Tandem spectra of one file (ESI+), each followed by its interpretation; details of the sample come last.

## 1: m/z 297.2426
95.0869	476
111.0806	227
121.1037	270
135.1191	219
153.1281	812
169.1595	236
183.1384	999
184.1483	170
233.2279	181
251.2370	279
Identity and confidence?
The ion is C18H33O3+. Estimated probability 1.00. It comes off at 6.6 min.
Annotated peaks: 95.0869 = C7H11+; 111.0806 = C7H11O+; 153.1281 = C10H17O+; 169.1595 = C11H21O+; 183.1384 = C11H19O2+; 233.2279 = C17H29+ loss of CH2O2 + H2O; 251.2370 = C17H31O+ loss of CH2O2

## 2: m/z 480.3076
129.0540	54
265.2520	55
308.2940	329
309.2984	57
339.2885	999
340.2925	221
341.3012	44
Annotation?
Fragments are those of a lysophosphatidylethanolamine. Mass fits LPE 18:1, C23H46NO7P, as [M+H]+. The chain is known only by its carbons and double bonds. It comes off at 6.4 min.
Annotated peaks: 129.0540 = C6H9O3+; 265.2520 = C18H33O+; 308.2940 = C20H38NO+; 339.2885 = C21H39O3+

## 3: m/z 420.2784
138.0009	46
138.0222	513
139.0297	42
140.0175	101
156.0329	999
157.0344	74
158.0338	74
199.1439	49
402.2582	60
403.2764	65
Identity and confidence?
The ion is C21H42NO5S+. Estimated probability 0.96. It comes off at 6.1 min.
Annotated peaks: 138.0009 = C6H4NOS+; 138.0222 = C3H8NO3S+; 140.0175 = C6H6NOS+; 156.0329 = C3H10NO4S+

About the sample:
Organism or sample type: Oculina patagonica
Acquired on: maXis
Study design: Oculina patagonica corals and the pathogens Vibrio mediterranei and Vibrio coralliilyticus were studied alone and together, in petri-dish cultures and in coral experiments at 20 and 28 °C. Corals were uninfected, infected, or exposed to vibrios enclosed in dialysis membranes. The aim was to see how Vibrio competition changes coral metabolomes.
Run details: treatment: coral with the two vibrios in the same membrane; method: C18 reversed phase, ESI positive, maXis Q-TOF; material: coral tissue; setting: 28 °C
Data set: Metabolomes from O. patagonica - V. mediterranei - V. coralliilyticus co-cultures
